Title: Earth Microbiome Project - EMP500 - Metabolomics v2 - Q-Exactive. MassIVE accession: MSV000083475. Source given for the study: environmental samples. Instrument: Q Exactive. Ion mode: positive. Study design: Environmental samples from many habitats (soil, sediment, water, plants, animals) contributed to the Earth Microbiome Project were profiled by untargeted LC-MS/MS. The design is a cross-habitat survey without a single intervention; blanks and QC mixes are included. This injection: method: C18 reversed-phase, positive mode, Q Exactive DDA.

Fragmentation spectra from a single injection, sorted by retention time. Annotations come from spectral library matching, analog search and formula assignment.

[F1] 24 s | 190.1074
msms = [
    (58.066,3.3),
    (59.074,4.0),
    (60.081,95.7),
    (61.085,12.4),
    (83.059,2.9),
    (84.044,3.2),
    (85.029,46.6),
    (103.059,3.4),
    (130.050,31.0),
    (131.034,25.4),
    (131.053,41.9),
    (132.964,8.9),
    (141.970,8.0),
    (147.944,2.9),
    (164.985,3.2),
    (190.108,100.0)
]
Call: Ion formula C8H16NO4+; adduct and structure open.
Fragment ions: 190.108 C8H16NO4+ precursor; 131.034 C5H7O4+ loss of C3H9N; 130.050 C5H8NO3+ loss of C3H8O; 85.029 C4H5O2+; 60.081 C3H10N+

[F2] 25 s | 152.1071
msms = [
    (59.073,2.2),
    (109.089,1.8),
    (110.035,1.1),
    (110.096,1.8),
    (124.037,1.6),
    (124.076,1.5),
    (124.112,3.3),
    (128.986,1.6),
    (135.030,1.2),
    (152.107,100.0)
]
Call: Ion formula C9H14NO+; adduct and structure open.
Fragment ions: 152.107 C9H14NO+ precursor; 124.112 C8H14N+ loss of CO; 124.076 C7H10NO+ loss of C2H4; 110.096 C7H12N+ loss of C2H2O
Structure candidates for C9H13NO [M+H]+, most likely first: 1-methyl-3,5,6,7-tetrahydro-2H-cyclopenta[b]pyridin-4-one, CN1CCC(=O)C2=C1CCC2, p=15%; spiro[1-azabicyclo[2.2.1]heptane-5,1'-cyclobutane]-3-one, O=C1CN2CC1C1(CCC1)C2, p=11%; 3,4,6,7,8,9-hexahydroquinolizin-2-one, O=C1C=C2CCCCN2CC1, p=11%; not listed, p=63%

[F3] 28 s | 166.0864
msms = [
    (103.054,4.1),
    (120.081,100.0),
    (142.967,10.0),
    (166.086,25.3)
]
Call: Ion formula C9H12NO2+; adduct and structure open.
Fragment ions: 166.086 C9H12NO2+ precursor; 120.081 C8H10N+ loss of CH2O2; 103.054 C8H7+ loss of CH5NO2

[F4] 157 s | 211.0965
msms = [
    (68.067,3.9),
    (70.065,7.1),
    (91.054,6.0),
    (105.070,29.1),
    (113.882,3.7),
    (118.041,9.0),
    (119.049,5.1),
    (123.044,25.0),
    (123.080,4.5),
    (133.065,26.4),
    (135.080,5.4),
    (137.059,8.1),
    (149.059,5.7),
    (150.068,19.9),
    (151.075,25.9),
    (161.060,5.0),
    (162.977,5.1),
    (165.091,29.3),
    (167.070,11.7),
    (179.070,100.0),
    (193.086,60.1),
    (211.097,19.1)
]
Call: Ion formula C11H15O4+; adduct and structure open.
Fragment ions: 211.097 C11H15O4+ precursor; 193.086 C11H13O3+ loss of H2O; 179.070 C10H11O3+ loss of CH4O; 167.070 C9H11O3+ loss of C2H4O; 165.091 C10H13O2+ loss of CH2O2; 161.060 C10H9O2+ loss of CH6O2; 151.075 C9H11O2+ loss of C2H4O2; 150.068 C9H10O2+•; 149.059 C9H9O2+ loss of C2H6O2; 137.059 C8H9O2+ loss of C3H6O2; 135.080 C9H11O+ loss of C2H4O3; 133.065 C9H9O+ loss of C2H6O3; 123.080 C8H11O+ loss of C3H4O3; 123.044 C7H7O2+ loss of C4H8O2; 119.049 C8H7O+ loss of C3H8O3; 105.070 C8H9+; 91.054 C7H7+

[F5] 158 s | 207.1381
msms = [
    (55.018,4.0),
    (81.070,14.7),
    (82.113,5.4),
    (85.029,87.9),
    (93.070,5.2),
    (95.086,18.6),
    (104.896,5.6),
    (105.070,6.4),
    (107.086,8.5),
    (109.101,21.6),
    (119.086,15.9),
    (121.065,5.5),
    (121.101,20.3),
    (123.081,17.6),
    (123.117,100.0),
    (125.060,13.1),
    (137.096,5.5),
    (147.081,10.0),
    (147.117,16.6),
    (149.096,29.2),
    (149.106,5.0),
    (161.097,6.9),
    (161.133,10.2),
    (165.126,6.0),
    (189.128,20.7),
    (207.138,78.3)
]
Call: Ion formula C13H19O2+; adduct and structure open.
Fragment ions: 207.138 C13H19O2+ precursor; 189.128 C13H17O+ loss of H2O; 161.133 C12H17+ loss of CH2O2; 161.097 C11H13O+ loss of C2H6O; 149.096 C10H13O+ loss of C3H6O; 147.117 C11H15+ loss of C2H4O2; 147.081 C10H11O+ loss of C3H8O; 137.096 C9H13O+ loss of C4H6O; 125.060 C7H9O2+ loss of C6H10; 123.117 C9H15+ loss of C4H4O2; 123.081 C8H11O+ loss of C5H8O; 121.101 C9H13+ loss of C4H6O2; 121.065 C8H9O+ loss of C5H10O; 119.086 C9H11+ loss of C4H8O2; 109.101 C8H13+ loss of C5H6O2; 107.086 C8H11+; 105.070 C8H9+; 95.086 C7H11+; 93.070 C7H9+; 85.029 C4H5O2+; 81.070 C6H9+

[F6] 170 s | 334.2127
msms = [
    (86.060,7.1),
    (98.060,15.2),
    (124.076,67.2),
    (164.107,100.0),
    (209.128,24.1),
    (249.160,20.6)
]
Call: C18H28N3O3+; most likely C18H27N3O3 as [M+H]+. No structure assigned.
Fragment ions: 249.160 C14H21N2O2+ loss of C4H7NO; 209.128 C11H17N2O2+; 164.107 C10H14NO+; 124.076 C7H10NO+; 98.060 C5H8NO+; 86.060 C4H8NO+
Structure candidates for C18H27N3O3 [M+H]+, most likely first: O=C1CCCN1C=CCC(CCN1CCCC1=O)N1CCCC1=O (in silico), p=7%; O=C1CCCN1C1CC(N2CCCC2=O)CC(N2CCCC2=O)C1 (in silico), p=3%; not listed, p=90%

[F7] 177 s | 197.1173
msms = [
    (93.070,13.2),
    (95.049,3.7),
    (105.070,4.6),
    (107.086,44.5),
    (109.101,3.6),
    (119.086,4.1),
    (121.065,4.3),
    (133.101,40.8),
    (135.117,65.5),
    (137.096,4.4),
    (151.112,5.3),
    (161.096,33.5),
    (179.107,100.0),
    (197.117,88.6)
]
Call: [M+H]+ of Loliolide (C11H16O3); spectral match. CC1(C)CC(O)CC2(C)OC(=O)C=C12. Class: Organoheterocyclic compounds > Benzofurans.
Fragment ions: 197.117 C11H17O3+ precursor; 179.107 C11H15O2+ loss of H2O; 161.096 C11H13O+ loss of 2 H2O; 151.112 C10H15O+ loss of CH2O2; 137.096 C9H13O+ loss of C2H4O2; 135.117 C10H15+ loss of CH2O3; 133.101 C10H13+ loss of CH2O2 + H2O; 121.065 C8H9O+ loss of C3H8O2; 119.086 C9H11+ loss of C2H6O3; 109.101 C8H13+ loss of C3H4O3; 107.086 C8H11+ loss of C3H6O3; 105.070 C8H9+ loss of C3H8O3; 95.049 C6H7O+; 93.070 C7H9+

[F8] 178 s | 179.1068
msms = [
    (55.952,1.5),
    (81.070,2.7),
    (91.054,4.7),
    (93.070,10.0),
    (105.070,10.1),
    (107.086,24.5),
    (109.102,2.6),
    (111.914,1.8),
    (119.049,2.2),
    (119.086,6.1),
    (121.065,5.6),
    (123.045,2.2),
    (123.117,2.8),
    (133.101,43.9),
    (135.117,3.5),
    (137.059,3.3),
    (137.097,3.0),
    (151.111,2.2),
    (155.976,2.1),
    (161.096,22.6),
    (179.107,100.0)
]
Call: Ion formula C11H15O2+; adduct and structure open.
Fragment ions: 179.107 C11H15O2+ precursor; 161.096 C11H13O+ loss of H2O; 151.111 C10H15O+ loss of CO; 137.097 C9H13O+ loss of C2H2O; 137.059 C8H9O2+ loss of C3H6; 135.117 C10H15+ loss of CO2; 133.101 C10H13+ loss of CH2O2; 123.117 C9H15+ loss of C2O2; 121.065 C8H9O+ loss of C3H6O; 119.086 C9H11+ loss of C2H4O2; 119.049 C8H7O+ loss of C3H8O; 109.102 C8H13+ loss of C3H2O2; 107.086 C8H11+ loss of C3H4O2; 105.070 C8H9+ loss of C3H6O2; 93.070 C7H9+ loss of C4H6O2; 91.054 C7H7+ loss of C4H8O2; 81.070 C6H9+ loss of C5H6O2

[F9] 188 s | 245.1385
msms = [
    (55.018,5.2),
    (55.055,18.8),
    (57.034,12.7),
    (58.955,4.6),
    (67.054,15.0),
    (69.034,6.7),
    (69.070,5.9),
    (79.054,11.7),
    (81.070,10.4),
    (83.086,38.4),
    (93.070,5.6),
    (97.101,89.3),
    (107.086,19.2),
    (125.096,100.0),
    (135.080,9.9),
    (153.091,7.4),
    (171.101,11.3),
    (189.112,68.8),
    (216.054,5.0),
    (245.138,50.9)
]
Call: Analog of Diethyl 2-methyl-3-oxosuccinate (CCOC(=O)C(=O)C(C)C(=O)OCC); mass difference +42.0470, +C3H6. Formula C12H20O5, [M+H]+. The formula is firmer than the structure.
Fragment ions: 245.138 C12H21O5+ precursor; 189.112 C9H17O4+ loss of C3H4O; 171.101 C9H15O3+ loss of C3H6O2; 153.091 C9H13O2+ loss of C3H8O3; 135.080 C9H11O+; 125.096 C8H13O+; 107.086 C8H11+; 97.101 C7H13+; 93.070 C7H9+; 83.086 C6H11+; 81.070 C6H9+; 79.054 C6H7+; 69.070 C5H9+; 69.034 C4H5O+; 67.054 C5H7+; 57.034 C3H5O+; 55.055 C4H7+

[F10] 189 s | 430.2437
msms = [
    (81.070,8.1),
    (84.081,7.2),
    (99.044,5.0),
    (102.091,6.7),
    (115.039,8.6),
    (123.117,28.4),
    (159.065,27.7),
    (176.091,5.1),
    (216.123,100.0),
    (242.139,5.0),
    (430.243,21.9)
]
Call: Ion formula C21H36NO8+; adduct and structure open. Class: Carboxylic acids and derivatives.
Fragment ions: 430.243 C21H36NO8+ precursor; 242.139 C12H20NO4+; 216.123 C10H18NO4+; 176.091 C7H14NO4+; 159.065 C7H11O4+; 123.117 C9H15+; 115.039 C5H7O3+; 102.091 C5H12NO+; 99.044 C5H7O2+; 84.081 C5H10N+; 81.070 C6H9+

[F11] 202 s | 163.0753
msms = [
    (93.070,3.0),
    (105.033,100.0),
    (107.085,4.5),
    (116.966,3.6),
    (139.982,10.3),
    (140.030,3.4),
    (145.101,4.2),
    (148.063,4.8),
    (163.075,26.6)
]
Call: Ion formula C10H11O2+; adduct and structure open.
Fragment ions: 163.075 C10H11O2+ precursor; 107.085 C8H11+ loss of C2O2; 105.033 C7H5O+ loss of C3H6O
Structure candidates for C10H10O2 [M+H]+, most likely first: Allyl benzoate, C=CCOC(=O)c1ccccc1, p=38%; Benzoylacetone, CC(=O)CC(=O)c1ccccc1, p=10%; cyclopropyl benzoate, O=C(OC1CC1)c1ccccc1, p=6%; not listed, p=46%

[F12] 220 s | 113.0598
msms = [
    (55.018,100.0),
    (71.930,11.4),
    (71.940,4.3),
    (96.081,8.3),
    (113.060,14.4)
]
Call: Ion formula C6H9O2+; adduct and structure open.
Fragment ions: 113.060 C6H9O2+ precursor; 55.018 C3H3O+ loss of C3H6O

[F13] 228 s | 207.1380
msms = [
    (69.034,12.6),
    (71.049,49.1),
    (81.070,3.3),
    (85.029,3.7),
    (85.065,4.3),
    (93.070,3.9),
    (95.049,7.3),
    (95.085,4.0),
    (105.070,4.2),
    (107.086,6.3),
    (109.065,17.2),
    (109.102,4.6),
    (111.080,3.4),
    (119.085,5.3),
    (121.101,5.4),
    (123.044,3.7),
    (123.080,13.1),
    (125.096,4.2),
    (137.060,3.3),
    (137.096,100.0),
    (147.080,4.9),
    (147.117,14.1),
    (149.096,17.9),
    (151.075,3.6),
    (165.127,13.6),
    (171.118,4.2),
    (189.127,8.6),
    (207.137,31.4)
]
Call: Ion formula C13H19O2+; adduct and structure open.
Fragment ions: 207.137 C13H19O2+ precursor; 189.127 C13H17O+ loss of H2O; 171.118 C13H15+ loss of 2 H2O; 165.127 C11H17O+ loss of C2H2O; 149.096 C10H13O+ loss of C3H6O; 147.117 C11H15+ loss of C2H4O2; 147.080 C10H11O+ loss of C3H8O; 137.096 C9H13O+ loss of C4H6O; 125.096 C8H13O+ loss of C5H6O; 123.080 C8H11O+ loss of C5H8O; 121.101 C9H13+ loss of C4H6O2; 119.085 C9H11+ loss of C4H8O2; 109.102 C8H13+ loss of C5H6O2; 109.065 C7H9O+ loss of C6H10O; 107.086 C8H11+; 105.070 C8H9+; 95.085 C7H11+; 95.049 C6H7O+; 85.065 C5H9O+; 71.049 C4H7O+; 69.034 C4H5O+

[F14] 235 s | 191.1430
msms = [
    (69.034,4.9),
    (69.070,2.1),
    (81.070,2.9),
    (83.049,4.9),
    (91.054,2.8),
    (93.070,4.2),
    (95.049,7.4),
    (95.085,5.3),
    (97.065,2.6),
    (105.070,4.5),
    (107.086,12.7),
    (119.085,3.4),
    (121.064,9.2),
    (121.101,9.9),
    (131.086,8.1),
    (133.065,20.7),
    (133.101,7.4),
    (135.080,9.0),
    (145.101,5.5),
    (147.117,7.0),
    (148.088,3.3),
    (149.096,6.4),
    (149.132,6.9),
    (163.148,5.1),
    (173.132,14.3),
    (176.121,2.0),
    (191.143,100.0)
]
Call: Ion formula C13H19O+; adduct and structure open.
Fragment ions: 191.143 C13H19O+ precursor; 173.132 C13H17+ loss of H2O; 163.148 C12H19+ loss of CO; 149.132 C11H17+ loss of C2H2O; 149.096 C10H13O+ loss of C3H6; 148.088 C10H12O+•; 147.117 C11H15+ loss of C2H4O; 145.101 C11H13+ loss of C2H6O; 135.080 C9H11O+ loss of C4H8; 133.101 C10H13+ loss of C3H6O; 133.065 C9H9O+ loss of C4H10; 131.086 C10H11+ loss of C3H8O; 121.101 C9H13+ loss of C4H6O; 121.064 C8H9O+ loss of C5H10; 119.085 C9H11+ loss of C4H8O; 107.086 C8H11+ loss of C5H8O; 105.070 C8H9+ loss of C5H10O; 97.065 C6H9O+ loss of C7H10; 95.085 C7H11+ loss of C6H8O; 95.049 C6H7O+ loss of C7H12; 93.070 C7H9+ loss of C6H10O; 91.054 C7H7+; 83.049 C5H7O+; 81.070 C6H9+; 69.070 C5H9+; 69.034 C4H5O+

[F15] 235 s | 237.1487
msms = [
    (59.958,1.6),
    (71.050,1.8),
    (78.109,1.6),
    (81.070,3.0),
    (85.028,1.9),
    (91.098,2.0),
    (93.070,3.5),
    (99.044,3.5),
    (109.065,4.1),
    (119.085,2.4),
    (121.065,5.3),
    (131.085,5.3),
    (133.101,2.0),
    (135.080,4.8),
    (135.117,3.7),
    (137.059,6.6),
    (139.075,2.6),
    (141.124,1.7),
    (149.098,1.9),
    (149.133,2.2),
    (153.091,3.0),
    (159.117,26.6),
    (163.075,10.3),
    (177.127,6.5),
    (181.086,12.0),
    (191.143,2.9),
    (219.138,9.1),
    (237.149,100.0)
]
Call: Ion formula C14H21O3+; adduct and structure open.
Fragment ions: 237.149 C14H21O3+ precursor; 219.138 C14H19O2+ loss of H2O; 191.143 C13H19O+ loss of CH2O2; 181.086 C10H13O3+ loss of C4H8; 177.127 C12H17O+ loss of C2H4O2; 163.075 C10H11O2+ loss of C4H10O; 159.117 C12H15+ loss of C2H6O3; 153.091 C9H13O2+ loss of C5H8O; 149.133 C11H17+ loss of C3H4O3; 139.075 C8H11O2+ loss of C6H10O; 137.059 C8H9O2+; 135.117 C10H15+; 135.080 C9H11O+; 133.101 C10H13+; 131.085 C10H11+; 121.065 C8H9O+; 119.085 C9H11+; 109.065 C7H9O+; 99.044 C5H7O2+; 93.070 C7H9+; 85.028 C4H5O2+; 81.070 C6H9+; 71.050 C4H7O+

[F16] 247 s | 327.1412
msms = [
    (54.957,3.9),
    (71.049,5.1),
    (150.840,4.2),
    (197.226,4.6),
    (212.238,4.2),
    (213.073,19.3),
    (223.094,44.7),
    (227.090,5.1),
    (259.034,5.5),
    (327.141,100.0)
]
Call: C14H24NaO7+; most likely C14H24O7 as [M+Na]+. No structure assigned.
Fragment ions: 327.141 C14H24NaO7+ precursor; 223.094 C10H16NaO4+; 213.073 C8H14NaO5+; 71.049 C4H7O+
Structure candidates for C14H24O7 [M+Na]+, most likely first: CCOC(=O)CC(C)OC(=O)CC(C)OC(=O)CC(C)O, p=23%; 6-[4-(4-hydroxybutanoyloxy)butanoyloxy]hexanoic acid, O=C(O)CCCCCOC(=O)CCCOC(=O)CCCO, p=3%; not listed, p=74%

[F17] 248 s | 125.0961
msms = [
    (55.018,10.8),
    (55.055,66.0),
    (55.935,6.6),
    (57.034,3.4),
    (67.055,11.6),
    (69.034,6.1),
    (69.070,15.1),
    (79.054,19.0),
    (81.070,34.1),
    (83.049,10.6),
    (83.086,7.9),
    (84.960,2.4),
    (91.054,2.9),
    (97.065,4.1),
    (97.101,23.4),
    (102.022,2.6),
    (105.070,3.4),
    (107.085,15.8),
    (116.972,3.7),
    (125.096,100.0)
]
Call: Ion formula C8H13O+; adduct and structure open.
Fragment ions: 125.096 C8H13O+ precursor; 107.085 C8H11+ loss of H2O; 97.101 C7H13+ loss of CO; 97.065 C6H9O+ loss of C2H4; 91.054 C7H7+ loss of CH6O; 83.086 C6H11+ loss of C2H2O; 83.049 C5H7O+ loss of C3H6; 81.070 C6H9+ loss of C2H4O; 79.054 C6H7+ loss of C2H6O; 69.070 C5H9+ loss of C3H4O; 69.034 C4H5O+ loss of C4H8; 67.055 C5H7+ loss of C3H6O; 57.034 C3H5O+ loss of C5H8; 55.055 C4H7+ loss of C4H6O; 55.018 C3H3O+ loss of C5H10

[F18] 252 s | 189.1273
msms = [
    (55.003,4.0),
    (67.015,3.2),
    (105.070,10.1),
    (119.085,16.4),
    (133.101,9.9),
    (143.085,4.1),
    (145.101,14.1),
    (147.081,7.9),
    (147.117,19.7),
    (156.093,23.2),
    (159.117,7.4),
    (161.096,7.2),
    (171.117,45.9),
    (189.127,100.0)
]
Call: Ion formula C13H17O+; adduct and structure open.
Fragment ions: 189.127 C13H17O+ precursor; 171.117 C13H15+ loss of H2O; 161.096 C11H13O+ loss of C2H4; 159.117 C12H15+ loss of CH2O; 156.093 C12H12+•; 147.117 C11H15+ loss of C2H2O; 147.081 C10H11O+ loss of C3H6; 145.101 C11H13+ loss of C2H4O; 143.085 C11H11+ loss of C2H6O; 133.101 C10H13+ loss of C3H4O; 119.085 C9H11+ loss of C4H6O; 105.070 C8H9+ loss of C5H8O

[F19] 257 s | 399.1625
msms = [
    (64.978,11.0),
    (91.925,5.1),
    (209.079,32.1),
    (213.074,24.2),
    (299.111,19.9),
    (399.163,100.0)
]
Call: C17H28NaO9+; most likely C17H28O9 as [M+Na]+. No structure assigned. Class: Carboxylic acids and derivatives.
Fragment ions: 399.163 C17H28NaO9+ precursor; 299.111 C12H20NaO7+; 213.074 C8H14NaO5+; 209.079 C9H14NaO4+

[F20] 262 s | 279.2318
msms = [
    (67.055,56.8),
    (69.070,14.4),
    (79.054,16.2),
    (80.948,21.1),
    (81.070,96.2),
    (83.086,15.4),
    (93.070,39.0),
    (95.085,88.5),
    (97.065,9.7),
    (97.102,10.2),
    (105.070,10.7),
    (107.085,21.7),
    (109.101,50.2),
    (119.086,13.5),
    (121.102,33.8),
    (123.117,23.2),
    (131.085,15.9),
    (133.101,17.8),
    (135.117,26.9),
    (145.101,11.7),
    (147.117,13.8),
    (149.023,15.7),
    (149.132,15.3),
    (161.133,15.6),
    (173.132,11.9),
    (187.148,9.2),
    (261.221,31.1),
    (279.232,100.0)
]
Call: Ion formula C18H31O2+; adduct and structure open. Class: Fatty Acyls.
Fragment ions: 279.232 C18H31O2+ precursor; 261.221 C18H29O+ loss of H2O; 161.133 C12H17+; 149.132 C11H17+; 147.117 C11H15+; 145.101 C11H13+; 135.117 C10H15+; 133.101 C10H13+; 131.085 C10H11+; 123.117 C9H15+; 121.102 C9H13+; 119.086 C9H11+; 109.101 C8H13+; 107.085 C8H11+; 105.070 C8H9+; 97.102 C7H13+; 97.065 C6H9O+; 95.085 C7H11+; 93.070 C7H9+; 83.086 C6H11+; 81.070 C6H9+; 79.054 C6H7+; 69.070 C5H9+; 67.055 C5H7+
